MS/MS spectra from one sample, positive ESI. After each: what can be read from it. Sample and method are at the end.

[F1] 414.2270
119.0856=100% [C9H11+] / 135.0805=13% [C9H11O+] / 111.0441=11% [C6H7O2+]
263.1278=9% [C15H19O4+] / 107.0856=5% [C8H11+] / 83.0493=5% [C5H7O+]
133.0649=4% [C9H9O+] / 85.0286=3% / 261.1120=3%
91.0543=2%
Annotation: The ion is C24H32NO5+. Eluted at 5.3 min.

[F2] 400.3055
271.1539=100% [C14H23O5+] / 121.0648=38% [C8H9O+] / 133.0648=35% [C9H9O+]
89.0598=29% / 165.0911=28% [C10H13O2+] / 133.0859=16%
233.1173=13% / 119.0856=12% [C9H11+] / 383.2784=10% [C22H39O5+ (loss of NH3)]
209.1172=10% [C12H17O3+] / 83.0494=8% [C5H7O+] / 120.0890=7%
277.2163=5% / 147.0808=4% [C10H11O+] / 233.1902=4%
177.1119=4% / 93.0699=4% / 183.1015=3%
Annotation: The ion is C22H42NO5+. Eluted at 5.3 min.

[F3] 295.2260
277.2161=100% [C18H29O2+ (loss of H2O)] / 95.0856=53% [C7H11+] / 81.0701=48% [C6H9+]
179.1431=47% [C12H19O+] / 93.0699=44% [C7H9+] / 99.0805=43% [C6H11O+]
151.1117=39% [C10H15O+] / 121.1011=38% [C9H13+] / 107.0855=37% [C8H11+]
135.1167=36% [C10H15+] / 109.1013=33% [C8H13+] / 161.1325=32% [C12H17+]
149.1326=27% [C11H17+] / 147.1168=27% [C11H15+] / 105.0699=27% [C8H9+]
105.0335=26% [C7H5O+] / 79.0545=25% [C6H7+] / 91.0543=24% [C7H7+]
119.0857=23% [C9H11+] / 167.1068=23% [C10H15O2+] / 83.0858=19% [C6H11+]
133.1013=18% [C10H13+] / 163.1123=17% [C11H15O+] / 145.1011=14% [C11H13+]
123.1169=13% [C9H15+] / 97.1015=13% [C7H13+] / 131.0851=13% [C10H11+]
125.0961=13% [C8H13O+] / 241.1948=13% [C18H25+ (loss of 3 H2O)] / 137.0958=12% [C9H13O+]
185.1329=12% / 259.2048=12% [C18H27O+ (loss of 2 H2O)] / 163.1477=10% [C12H19+]
83.0491=10% [C5H7O+] / 97.0646=10% [C6H9O+] / 175.1475=10% [C13H19+]
Annotation: C18H31O3+; most likely C18H30O3 as [M+H]+. No structure assigned. Eluted at 5.3 min.

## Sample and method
Source: Homo sapiens
Instrument: Q Exactive
Preparation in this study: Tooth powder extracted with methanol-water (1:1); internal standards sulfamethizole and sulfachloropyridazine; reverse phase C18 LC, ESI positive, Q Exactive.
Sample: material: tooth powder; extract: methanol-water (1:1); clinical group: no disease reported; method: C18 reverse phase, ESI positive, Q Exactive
Study: phase2 1000 teeth
Keywords: Teeth, Stains
Accession: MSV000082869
